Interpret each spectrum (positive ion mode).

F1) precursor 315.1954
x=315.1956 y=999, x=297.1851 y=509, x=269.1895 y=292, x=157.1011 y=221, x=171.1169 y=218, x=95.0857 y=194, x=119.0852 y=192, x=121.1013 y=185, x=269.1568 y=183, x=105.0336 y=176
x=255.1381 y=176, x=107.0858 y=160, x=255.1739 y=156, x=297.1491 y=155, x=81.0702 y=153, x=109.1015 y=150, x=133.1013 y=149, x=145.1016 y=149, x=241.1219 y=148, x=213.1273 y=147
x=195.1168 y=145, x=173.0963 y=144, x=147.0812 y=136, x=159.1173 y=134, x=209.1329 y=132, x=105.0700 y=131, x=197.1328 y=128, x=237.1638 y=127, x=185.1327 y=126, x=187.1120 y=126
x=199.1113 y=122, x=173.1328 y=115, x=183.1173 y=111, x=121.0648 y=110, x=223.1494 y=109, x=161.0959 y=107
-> Ion formula C20H27O3+; adduct and structure open. RT 592 s.
Peaks: 81.0702 = C6H9+; 95.0857 = C7H11+; 105.0336 = C7H5O+; 105.0700 = C8H9+; 107.0858 = C8H11+; 109.1015 = C8H13+; 119.0852 = C9H11+; 121.0648 = C8H9O+; 121.1013 = C9H13+; 133.1013 = C10H13+; 145.1016 = C11H13+; 147.0812 = C10H11O+; 157.1011 = C12H13+; 159.1173 = C12H15+; 161.0959 = C11H13O+; 171.1169 = C13H15+; 173.0963 = C12H13O+; 173.1328 = C13H17+; 183.1173 = C14H15+; 185.1327 = C14H17+; 187.1120 = C13H15O+; 195.1168 = C15H15+; 197.1328 = C15H17+; 199.1113 = C14H15O+; 209.1329 = C16H17+; 213.1273 = C15H17O+; 237.1638 = C18H21+; 241.1219 = C16H17O2+; 255.1381 = C17H19O2+; 255.1739 = C18H23O+; 269.1895 = C19H25O+; 297.1851 = C20H25O2+; 315.1956 = C20H27O3+ precursor

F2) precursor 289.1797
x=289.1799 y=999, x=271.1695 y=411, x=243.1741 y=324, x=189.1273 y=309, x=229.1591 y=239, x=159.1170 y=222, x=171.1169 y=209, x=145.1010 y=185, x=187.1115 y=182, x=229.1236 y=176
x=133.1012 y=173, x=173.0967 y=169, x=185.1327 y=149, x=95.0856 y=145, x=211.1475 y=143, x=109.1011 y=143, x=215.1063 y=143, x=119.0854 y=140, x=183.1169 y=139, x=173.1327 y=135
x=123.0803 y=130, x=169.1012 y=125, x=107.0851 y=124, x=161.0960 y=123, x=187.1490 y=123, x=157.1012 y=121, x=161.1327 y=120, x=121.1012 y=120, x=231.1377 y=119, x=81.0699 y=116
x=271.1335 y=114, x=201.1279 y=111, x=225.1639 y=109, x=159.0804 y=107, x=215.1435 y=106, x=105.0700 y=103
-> Ion formula C18H25O3+; adduct and structure open. RT 589 s.
Peaks: 81.0699 = C6H9+; 95.0856 = C7H11+; 105.0700 = C8H9+; 107.0851 = C8H11+; 109.1011 = C8H13+; 119.0854 = C9H11+; 121.1012 = C9H13+; 123.0803 = C8H11O+; 133.1012 = C10H13+; 145.1010 = C11H13+; 157.1012 = C12H13+; 159.0804 = C11H11O+; 159.1170 = C12H15+; 161.0960 = C11H13O+; 161.1327 = C12H17+; 169.1012 = C13H13+; 171.1169 = C13H15+; 173.0967 = C12H13O+; 173.1327 = C13H17+; 183.1169 = C14H15+; 185.1327 = C14H17+; 187.1115 = C13H15O+; 187.1490 = C14H19+; 189.1273 = C13H17O+; 201.1279 = C14H17O+; 211.1475 = C16H19+; 215.1063 = C14H15O2+; 215.1435 = C15H19O+; 225.1639 = C17H21+; 229.1591 = C16H21O+; 231.1377 = C15H19O2+; 243.1741 = C17H23O+; 271.1695 = C18H23O2+; 289.1799 = C18H25O3+ precursor

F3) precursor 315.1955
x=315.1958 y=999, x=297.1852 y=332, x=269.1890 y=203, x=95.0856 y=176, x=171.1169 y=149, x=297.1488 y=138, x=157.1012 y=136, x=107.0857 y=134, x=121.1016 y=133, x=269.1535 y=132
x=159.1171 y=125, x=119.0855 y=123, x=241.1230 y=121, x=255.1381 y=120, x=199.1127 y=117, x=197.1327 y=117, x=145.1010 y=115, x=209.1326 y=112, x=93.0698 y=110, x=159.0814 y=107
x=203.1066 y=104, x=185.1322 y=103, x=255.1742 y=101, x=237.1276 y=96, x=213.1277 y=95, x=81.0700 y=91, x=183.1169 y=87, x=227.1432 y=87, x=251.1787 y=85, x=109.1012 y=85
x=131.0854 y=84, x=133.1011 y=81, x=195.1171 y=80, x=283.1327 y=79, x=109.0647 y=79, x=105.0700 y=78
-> Ion formula C20H27O3+; adduct and structure open. RT 586 s.
Peaks: 81.0700 = C6H9+; 93.0698 = C7H9+; 95.0856 = C7H11+; 105.0700 = C8H9+; 107.0857 = C8H11+; 109.0647 = C7H9O+; 109.1012 = C8H13+; 119.0855 = C9H11+; 121.1016 = C9H13+; 131.0854 = C10H11+; 133.1011 = C10H13+; 145.1010 = C11H13+; 157.1012 = C12H13+; 159.0814 = C11H11O+; 159.1171 = C12H15+; 171.1169 = C13H15+; 183.1169 = C14H15+; 185.1322 = C14H17+; 195.1171 = C15H15+; 197.1327 = C15H17+; 199.1127 = C14H15O+; 203.1066 = C13H15O2+; 209.1326 = C16H17+; 213.1277 = C15H17O+; 227.1432 = C16H19O+; 237.1276 = C17H17O+; 241.1230 = C16H17O2+; 251.1787 = C19H23+; 255.1381 = C17H19O2+; 255.1742 = C18H23O+; 269.1535 = C18H21O2+; 297.1852 = C20H25O2+; 315.1958 = C20H27O3+ precursor

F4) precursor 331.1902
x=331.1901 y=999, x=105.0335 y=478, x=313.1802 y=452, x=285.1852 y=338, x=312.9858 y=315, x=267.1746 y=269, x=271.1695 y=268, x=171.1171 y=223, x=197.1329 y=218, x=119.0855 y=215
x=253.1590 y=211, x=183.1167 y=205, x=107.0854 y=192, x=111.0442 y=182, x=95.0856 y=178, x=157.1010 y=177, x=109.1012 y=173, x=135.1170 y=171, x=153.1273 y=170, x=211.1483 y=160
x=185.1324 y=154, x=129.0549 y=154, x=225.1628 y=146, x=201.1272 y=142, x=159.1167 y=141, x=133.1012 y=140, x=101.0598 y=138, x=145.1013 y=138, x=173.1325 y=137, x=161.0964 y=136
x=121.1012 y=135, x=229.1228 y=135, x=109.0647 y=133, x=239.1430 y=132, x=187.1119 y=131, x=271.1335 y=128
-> Ion formula C20H27O4+; adduct and structure open. RT 590 s.
Peaks: 95.0856 = C7H11+; 101.0598 = C5H9O2+; 105.0335 = C7H5O+; 107.0854 = C8H11+; 109.0647 = C7H9O+; 109.1012 = C8H13+; 111.0442 = C6H7O2+; 119.0855 = C9H11+; 121.1012 = C9H13+; 129.0549 = C6H9O3+; 133.1012 = C10H13+; 135.1170 = C10H15+; 145.1013 = C11H13+; 153.1273 = C10H17O+; 157.1010 = C12H13+; 159.1167 = C12H15+; 161.0964 = C11H13O+; 171.1171 = C13H15+; 173.1325 = C13H17+; 183.1167 = C14H15+; 185.1324 = C14H17+; 187.1119 = C13H15O+; 197.1329 = C15H17+; 201.1272 = C14H17O+; 211.1483 = C16H19+; 229.1228 = C15H17O2+; 239.1430 = C17H19O+; 253.1590 = C18H21O+; 267.1746 = C19H23O+; 271.1335 = C17H19O3+; 271.1695 = C18H23O2+; 285.1852 = C19H25O2+; 313.1802 = C20H25O3+; 331.1901 = C20H27O4+ precursor

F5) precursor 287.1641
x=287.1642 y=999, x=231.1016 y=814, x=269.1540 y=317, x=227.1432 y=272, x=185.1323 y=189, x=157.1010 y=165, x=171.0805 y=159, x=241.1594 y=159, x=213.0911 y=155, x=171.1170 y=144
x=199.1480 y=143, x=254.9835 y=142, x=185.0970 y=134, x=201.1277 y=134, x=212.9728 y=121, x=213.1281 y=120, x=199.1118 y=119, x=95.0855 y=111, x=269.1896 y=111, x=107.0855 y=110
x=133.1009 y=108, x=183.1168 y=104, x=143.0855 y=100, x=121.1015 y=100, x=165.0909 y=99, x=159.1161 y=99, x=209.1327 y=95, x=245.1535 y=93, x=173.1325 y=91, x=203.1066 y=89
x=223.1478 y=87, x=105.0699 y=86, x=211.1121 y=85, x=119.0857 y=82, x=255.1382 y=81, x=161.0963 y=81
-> Ion formula C18H23O3+; adduct and structure open. RT 594 s.
Peaks: 95.0855 = C7H11+; 105.0699 = C8H9+; 107.0855 = C8H11+; 119.0857 = C9H11+; 121.1015 = C9H13+; 133.1009 = C10H13+; 143.0855 = C11H11+; 157.1010 = C12H13+; 159.1161 = C12H15+; 161.0963 = C11H13O+; 165.0909 = C10H13O2+; 171.0805 = C12H11O+; 171.1170 = C13H15+; 173.1325 = C13H17+; 183.1168 = C14H15+; 185.0970 = C13H13O+; 185.1323 = C14H17+; 199.1118 = C14H15O+; 199.1480 = C15H19+; 201.1277 = C14H17O+; 203.1066 = C13H15O2+; 209.1327 = C16H17+; 211.1121 = C15H15O+; 213.0911 = C14H13O2+; 213.1281 = C15H17O+; 223.1478 = C17H19+; 227.1432 = C16H19O+; 231.1016 = C14H15O3+; 241.1594 = C17H21O+; 245.1535 = C16H21O2+; 255.1382 = C17H19O2+; 269.1540 = C18H21O2+; 287.1642 = C18H23O3+ precursor

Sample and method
Source given for the study: environmental samples
Mass spectrometer: Q Exactive
Preparation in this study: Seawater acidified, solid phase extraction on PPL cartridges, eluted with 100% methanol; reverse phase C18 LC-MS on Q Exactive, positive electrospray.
Extract: solid phase extraction (PPL), methanol
Method: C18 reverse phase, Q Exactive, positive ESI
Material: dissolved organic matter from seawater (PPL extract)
Study: Lab ETNP 2017 and 2018
Tags: DOM, marine metabolomes
Accession: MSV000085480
